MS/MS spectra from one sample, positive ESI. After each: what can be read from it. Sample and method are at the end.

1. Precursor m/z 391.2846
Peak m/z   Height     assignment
147.120    10
159.118    17         C12H15+
161.133    9          C12H17+
173.133    12         C13H17+
193.124    13         C12H17O2+
335.236    13
337.254    27         C24H33O+ loss of 3 H2O
343.258    9
353.246    46
354.248    14
355.263    100        C24H35O2+ loss of 2 H2O
356.268    36
371.258    25
372.274    18
373.274    95         C24H37O3+ loss of H2O
374.280    29
389.270    37
391.281    12         C24H39O4+ (precursor)
ID: The ion is C24H39O4+. Likely class: Steroids and steroid derivatives. Elutes at 5.1 min.

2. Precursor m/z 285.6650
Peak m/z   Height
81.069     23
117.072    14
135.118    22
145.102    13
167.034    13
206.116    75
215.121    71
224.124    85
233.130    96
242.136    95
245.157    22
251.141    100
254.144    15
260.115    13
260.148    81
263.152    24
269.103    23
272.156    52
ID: No confident match or formula. Elutes at 5.0 min.

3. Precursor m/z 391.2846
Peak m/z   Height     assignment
149.135    13
159.116    15         C12H15+
161.133    11         C12H17+
173.135    10
213.166    9          C16H21+
245.157    9
337.254    12         C24H33O+ loss of 3 H2O
353.245    33
354.262    9
355.262    100        C24H35O2+ loss of 2 H2O
356.268    13
357.276    9
371.255    35
372.269    16
373.275    61         C24H37O3+ loss of H2O
374.279    23
389.270    22
391.287    19         C24H39O4+ (precursor)
ID: The ion is C24H39O4+. Likely class: Steroids and steroid derivatives. Elutes at 5.1 min.

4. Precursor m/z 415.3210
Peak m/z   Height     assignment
145.100    10         C11H13+
147.118    15         C11H15+
159.118    20         C12H15+
160.122    10
161.135    9
171.118    12         C13H15+
227.177    8
254.206    10
389.229    9
395.292    44
396.307    24
397.268    18
397.310    100        C27H41O2+ loss of H2O
398.317    27
399.320    9
413.275    10
413.305    31
415.318    50         C27H43O3+ (precursor)
ID: The ion is C27H43O3+. Elutes at 5.7 min.

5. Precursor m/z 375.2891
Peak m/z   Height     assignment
135.120    9
145.099    9
147.118    8          C11H15+
161.130    8
189.167    9
193.121    11         C12H17O2+
195.140    16
207.140    12         C13H19O2+
215.172    9
243.206    8
247.174    9
275.207    8
339.269    24         C24H35O+ loss of 2 H2O
355.265    20
357.279    100        C24H37O2+ loss of H2O
358.284    37
373.196    21
373.280    10
ID: The ion is C24H39O3+. Likely class: Steroids and steroid derivatives. Elutes at 5.5 min.

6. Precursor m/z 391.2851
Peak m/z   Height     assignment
133.101    14         C10H13+
147.118    12         C11H15+
149.131    11
159.118    26         C12H15+
161.133    12         C12H17+
195.136    14
199.147    16         C15H19+
225.164    11
335.239    13
337.252    25         C24H33O+ loss of 3 H2O
353.246    39
354.253    12
355.265    100        C24H35O2+ loss of 2 H2O
356.269    25
371.260    27
373.272    92         C24H37O3+ loss of H2O
374.282    22
389.270    38
ID: The ion is C24H39O4+. Likely class: Steroids and steroid derivatives. Elutes at 5.1 min.

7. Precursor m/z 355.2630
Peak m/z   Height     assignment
107.085    6          C8H11+
121.101    4          C9H13+
147.117    5          C11H15+
161.132    5          C12H17+
173.136    4
181.121    4          C11H17O2+
185.133    4          C14H17+
187.147    5          C14H19+
197.132    4          C15H17+
199.149    6          C15H19+
221.159    4
227.184    5
241.203    4
259.171    3          C17H23O2+ loss of C7H12
261.186    12         C17H25O2+ loss of C7H10
299.195    6
337.249    3
355.263    100        C24H35O2+ (precursor)
ID: The ion is C24H35O2+. May be an in-source fragment. Elutes at 5.6 min.

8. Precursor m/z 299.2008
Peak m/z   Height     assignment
81.070     3          C6H9+
97.101     2          C7H13+
109.100    3
126.093    2
131.086    4          C10H11+
145.100    20         C11H13+
147.119    4
157.091    2
159.118    4          C12H15+
167.082    3
168.101    2
182.114    3
183.117    3          C14H15+
185.129    3
204.102    2
269.883    2
284.184    3
299.200    100        C20H27O2+ (precursor)
ID: The ion is C20H27O2+. Elutes at 5.9 min.

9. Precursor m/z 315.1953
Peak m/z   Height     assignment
145.099    4
171.119    3
175.111    5          C12H15O+
183.115    3
189.128    5          C13H17O+
195.116    15         C15H15+
196.120    4
209.134    4          C16H17+
211.148    3
213.129    4          C15H17O+
223.149    6          C17H19+ loss of C3H8O3
251.181    37         C19H23+ loss of CH2O2 + H2O
252.185    8
269.190    100        C19H25O+ loss of CH2O2
270.195    17
297.185    20         C20H25O2+ loss of H2O
298.189    4
315.195    74         C20H27O3+ (precursor)
ID: The ion is C20H27O3+. Likely class: Prenol lipids. Elutes at 5.1 min.

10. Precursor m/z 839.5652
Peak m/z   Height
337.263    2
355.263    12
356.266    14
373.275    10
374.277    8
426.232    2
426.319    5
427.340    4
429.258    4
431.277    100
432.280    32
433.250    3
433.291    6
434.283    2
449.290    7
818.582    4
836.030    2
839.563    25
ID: The ion is C48H80NaO10+. Likely class: Steroids and steroid derivatives. Elutes at 5.6 min.

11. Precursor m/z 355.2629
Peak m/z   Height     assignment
81.069     3          C6H9+
107.086    5          C8H11+
119.087    5          C9H11+
135.118    4          C10H15+
145.102    4          C11H13+
147.118    7          C11H15+
159.116    4          C12H15+
173.133    3          C13H17+
185.135    5
187.151    4
199.150    5          C15H19+
211.150    5          C16H19+
213.165    5          C16H21+
227.148    3
245.153    4          C16H21O2+
247.167    7
261.182    4
355.263    100        C24H35O2+ (precursor)
ID: The ion is C24H35O2+. May be an in-source fragment. Elutes at 5.6 min.

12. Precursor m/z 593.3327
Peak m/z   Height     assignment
124.076    5          C7H10NO+
164.070    2
180.102    97         C10H14NO2+
181.106    9
211.125    2
301.155    9          C17H21N2O3+
303.117    2
303.171    100        C17H23N2O3+
304.174    16
305.184    10
343.166    9          C19H23N2O4+
344.173    6
345.175    2
468.249    15         C26H34N3O5+
469.253    4
470.258    5
591.313    9
593.333    34         C33H45N4O6+ (precursor)
ID: C33H45N4O6+; most likely C33H44N4O6 as [M+H]+. No structure assigned. Elutes at 5.8 min.
Ranked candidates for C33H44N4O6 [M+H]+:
Urobilinogen, CCC1=C(C)C(Cc2[nH]c(Cc3[nH]c(CC4NC(=O)C(C)=C4CC)c(C)c3CCC(=O)O)c(CCC(=O)O)c2C)NC1=O 0.47
CCC1=C(C)C(Cc2[nH]c(Cc3[nH]c(CC4NC(=O)C(CC)=C4C)c(C)c3CCC(=O)O)c(CCC(=O)O)c2C)NC1=O 0.14
not listed 0.39

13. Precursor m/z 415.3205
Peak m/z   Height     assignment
133.102    17         C10H13+
147.117    11         C11H15+
160.124    12
161.135    11
215.180    15         C16H23+
221.154    10         C14H21O2+
227.181    15         C17H23+
253.211    12
255.211    15         C19H27+
261.193    10
287.198    10
395.294    19
397.272    10
397.310    100        C27H41O2+ loss of H2O
398.315    35
399.324    9
413.301    39
415.321    88         C27H43O3+ (precursor)
ID: The ion is C27H43O3+. Likely class: Steroids and steroid derivatives. Elutes at 5.8 min.

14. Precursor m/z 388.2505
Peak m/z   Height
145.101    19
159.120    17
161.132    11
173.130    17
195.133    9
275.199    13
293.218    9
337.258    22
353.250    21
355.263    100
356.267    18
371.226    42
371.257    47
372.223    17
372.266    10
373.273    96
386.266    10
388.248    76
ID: Unassigned. Elutes at 5.3 min.

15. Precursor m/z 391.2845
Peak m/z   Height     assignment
119.086    11         C9H11+
121.102    23         C9H13+
145.103    12
159.119    28
183.121    20
185.134    12         C14H17+
335.235    18
337.254    25         C24H33O+ loss of 3 H2O
353.247    37
354.253    24
355.263    100        C24H35O2+ loss of 2 H2O
356.264    24
371.255    84
372.263    30
373.275    51         C24H37O3+ loss of H2O
374.280    34
389.269    38
391.280    13
ID: The ion is C24H39O4+. Likely class: Steroids and steroid derivatives. Elutes at 5.2 min.

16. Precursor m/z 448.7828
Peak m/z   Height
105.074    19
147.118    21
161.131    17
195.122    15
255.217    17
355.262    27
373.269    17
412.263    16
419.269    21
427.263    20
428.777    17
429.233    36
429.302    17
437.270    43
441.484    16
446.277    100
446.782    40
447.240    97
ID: Unassigned. Elutes at 5.2 min.

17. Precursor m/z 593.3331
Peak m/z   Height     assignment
124.076    6          C7H10NO+
125.079    1
136.075    2
164.071    4          C9H10NO2+
180.103    68         C10H14NO2+
181.105    7
285.165    1
301.153    3
303.112    1
303.170    100        C17H23N2O3+
304.172    13
343.164    11
344.171    8
413.236    1
468.248    17         C26H34N3O5+
469.251    4
591.317    4
593.331    42         C33H45N4O6+ (precursor)
ID: C33H45N4O6+; most likely C33H44N4O6 as [M+H]+. No structure assigned. Likely class: Tetrapyrroles and derivatives. Elutes at 5.7 min.
Ranked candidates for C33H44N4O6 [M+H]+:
Urobilinogen, CCC1=C(C)C(Cc2[nH]c(Cc3[nH]c(CC4NC(=O)C(C)=C4CC)c(C)c3CCC(=O)O)c(CCC(=O)O)c2C)NC1=O 0.47
CCC1=C(C)C(Cc2[nH]c(Cc3[nH]c(CC4NC(=O)C(CC)=C4C)c(C)c3CCC(=O)O)c(CCC(=O)O)c2C)NC1=O 0.14
not listed 0.39

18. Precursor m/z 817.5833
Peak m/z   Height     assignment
173.133    3
227.178    3
229.155    3
245.156    3
319.242    3
337.253    5          C24H33O+
355.264    97         C24H35O2+
356.267    20
357.268    4
373.273    100        C24H37O3+
374.275    30
375.281    3
391.287    6          C24H39O4+
405.168    5          C25H25O5+
781.562    3
799.570    8          C48H79O9+ loss of H2O
800.567    5
817.581    33         C48H81O10+ (precursor)
ID: The ion is C48H81O10+. Likely class: Steroids and steroid derivatives. Elutes at 5.6 min.

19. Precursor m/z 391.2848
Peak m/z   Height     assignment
121.101    4
133.102    4
135.116    5          C10H15+
145.102    5          C11H13+
147.118    4          C11H15+
159.117    16         C12H15+
161.133    6          C12H17+
173.133    5          C13H17+
193.122    4
195.139    3
199.149    3
319.242    4
337.253    16         C24H33O+ loss of 3 H2O
355.263    100        C24H35O2+ loss of 2 H2O
356.267    24
373.274    79         C24H37O3+ loss of H2O
374.278    21
391.285    8          C24H39O4+ (precursor)
ID: The ion is C24H39O4+. Likely class: Steroids and steroid derivatives. Elutes at 5.0 min.

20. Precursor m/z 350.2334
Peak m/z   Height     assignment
183.114    10
195.118    15
209.129    11
251.182    23
252.184    10
259.147    11
269.193    40         C19H25O+ loss of CH7NO3
270.197    12
285.185    13         C19H25O2+ loss of CH7NO2
287.205    15
297.193    10
305.212    9          C19H29O3+ loss of CH3NO
315.195    100        C20H27O3+ loss of H2O + NH3
316.197    24
331.191    11
332.217    13
333.208    18         C20H29O4+ loss of NH3
348.265    13
ID: The ion is C20H32NO4+. Elutes at 5.1 min.
Ranked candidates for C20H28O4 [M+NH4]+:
Marrubiin, CC1CC2OC(=O)C3(C)CCCC(C)(C23)C1(O)CCc1ccoc1 0.26
not listed 0.74

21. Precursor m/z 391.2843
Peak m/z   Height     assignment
119.088    7
145.100    10
147.118    14         C11H15+
159.113    9
161.133    9          C12H17+
171.118    7          C13H15+
207.139    14         C13H19O2+
213.164    11         C16H21+
231.175    7          C16H23O+
337.250    10
353.244    8
355.263    100        C24H35O2+ loss of 2 H2O
356.267    18
371.254    10
373.273    79         C24H37O3+ loss of H2O
374.279    21
389.263    8
391.285    9          C24H39O4+ (precursor)
ID: The ion is C24H39O4+. Likely class: Steroids and steroid derivatives. Elutes at 5.6 min.

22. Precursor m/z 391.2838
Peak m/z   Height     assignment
143.086    9          C11H11+
145.099    7
149.131    9
157.103    8          C12H13+
161.133    10         C12H17+
167.037    10
215.179    21         C16H23+
227.189    7
241.193    8
309.258    56         C23H33+ loss of CH6O4
337.250    8
353.229    8
355.262    78         C24H35O2+ loss of 2 H2O
356.267    23
373.272    100        C24H37O3+ loss of H2O
374.276    18
389.269    13
391.281    37         C24H39O4+ (precursor)
ID: The ion is C24H39O4+. Elutes at 6.2 min.

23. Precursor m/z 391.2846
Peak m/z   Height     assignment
123.120    7
133.102    13         C10H13+
145.103    13         C11H13+
157.104    8
159.120    7
161.134    12         C12H17+
167.108    7          C10H15O2+
185.134    7          C14H17+
213.165    14         C16H21+
247.168    7          C16H23O2+
337.252    13         C24H33O+ loss of 3 H2O
355.263    100        C24H35O2+ loss of 2 H2O
356.262    28
371.260    7
373.275    44         C24H37O3+ loss of H2O
374.280    18
389.275    6
391.288    11         C24H39O4+ (precursor)
ID: The ion is C24H39O4+. Likely class: Steroids and steroid derivatives. Elutes at 5.6 min.

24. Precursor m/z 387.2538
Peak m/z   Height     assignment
137.097    8          C9H13O+
147.119    9
149.131    9          C11H17+
169.097    9
173.097    19         C12H13O+
178.082    9
185.131    10
195.118    12         C15H15+
197.138    13
198.137    8
215.139    10
233.152    11
311.200    29         C21H27O2+ loss of C3H8O2
313.224    9
369.243    97         C24H33O3+ loss of H2O
370.250    13
371.253    11
387.252    100        C24H35O4+ (precursor)
ID: The ion is C24H35O4+. Elutes at 5.8 min.

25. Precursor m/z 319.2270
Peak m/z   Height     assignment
83.085     12         C6H11+
109.103    12
123.124    12
133.102    15         C10H13+
147.117    24         C11H15+
187.148    100        C14H19+
188.149    17
189.162    14
193.121    33         C12H17O2+
221.156    14         C14H21O2+ loss of C6H10O
231.140    35         C15H19O2+ loss of C5H12O
257.219    15
273.219    43
274.228    24
275.235    18         C19H31O+ loss of CO2
301.214    71         C20H29O2+ loss of H2O
303.210    13
319.230    21         C20H31O3+ (precursor)
ID: The ion is C20H31O3+. Elutes at 5.6 min.
Ranked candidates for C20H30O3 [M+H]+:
12-Hydroxyabietic acid, CC(C)C1=CC2=CCC3C(C)(C(=O)O)CCCC3(C)C2CC1O 0.08
(Ent-7alpha)-7-Hydroxy-8(14),15-pimaradien-19-oic acid, C=CC1(C)C=C2C(O)CC3C(C)(C(=O)O)CCCC3(C)C2CC1 0.05
not listed 0.87

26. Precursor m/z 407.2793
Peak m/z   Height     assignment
117.070    14         C9H9+
145.100    17         C11H13+
147.121    16
171.117    20         C13H15+
185.133    16         C14H17+
213.164    36         C16H21+
243.131    23
271.169    17
307.244    15         C23H31+
325.249    35
335.240    22         C24H31O+ loss of H8O4
353.247    100        C24H33O2+ loss of 3 H2O
354.253    16
371.259    90         C24H35O3+ loss of 2 H2O
372.250    17
389.268    87         C24H37O4+ loss of H2O
390.276    26
407.278    62         C24H39O5+ (precursor)
ID: The ion is C24H39O5+. Likely class: Steroids and steroid derivatives. Elutes at 5.2 min.

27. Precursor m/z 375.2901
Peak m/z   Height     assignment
107.085    12         C8H11+
121.101    10         C9H13+
128.078    9
135.114    11
147.124    9
148.122    9
161.129    15
185.129    10
201.165    11         C15H21+
215.184    13
259.184    16
261.188    13
355.264    22
357.277    100        C24H37O2+ loss of H2O
358.286    25
373.199    15
373.275    38
375.288    13         C24H39O3+ (precursor)
ID: The ion is C24H39O3+. Elutes at 5.9 min.

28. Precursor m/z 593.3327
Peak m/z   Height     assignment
120.084    7
124.074    11
180.104    93         C10H14NO2+
181.110    8
301.153    12
303.171    100        C17H23N2O3+
304.167    22         C16H22N3O3+
343.161    16         C14H23N4O6+
344.174    10
468.251    23
469.253    6
511.206    7
529.213    13
571.263    6
573.345    6
590.885    6
591.313    6
593.334    48         C33H45N4O6+ (precursor)
ID: C33H45N4O6+; most likely C33H44N4O6 as [M+H]+. No structure assigned. Elutes at 5.7 min.
Ranked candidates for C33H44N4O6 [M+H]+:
Urobilinogen, CCC1=C(C)C(Cc2[nH]c(Cc3[nH]c(CC4NC(=O)C(C)=C4CC)c(C)c3CCC(=O)O)c(CCC(=O)O)c2C)NC1=O 0.47
CCC1=C(C)C(Cc2[nH]c(Cc3[nH]c(CC4NC(=O)C(CC)=C4C)c(C)c3CCC(=O)O)c(CCC(=O)O)c2C)NC1=O 0.14
not listed 0.39

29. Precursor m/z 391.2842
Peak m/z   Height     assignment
119.086    9          C9H11+
133.101    8          C10H13+
145.100    7          C11H13+
147.119    12
159.118    9          C12H15+
161.131    8
175.147    6          C13H19+
185.133    6          C14H17+
207.138    8          C13H19O2+
211.146    5
213.161    6
259.167    5
355.262    100        C24H35O2+ loss of 2 H2O
356.268    19
357.271    8
373.273    50         C24H37O3+ loss of H2O
374.275    13
391.284    9          C24H39O4+ (precursor)
ID: The ion is C24H39O4+. Likely class: Steroids and steroid derivatives. Elutes at 5.6 min.

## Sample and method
Species: Mus musculus
Acquired on: maXis
Genotype: Cd8a knockout
Method: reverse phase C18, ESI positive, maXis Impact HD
Antibiotics: none
Material: feces
Health: FVB NASH driven HCC, CD8ko
Extract: ethanol-water (9:1)
Time: 5 months
Strain: FVB
Treatment: high-fat diet
Title: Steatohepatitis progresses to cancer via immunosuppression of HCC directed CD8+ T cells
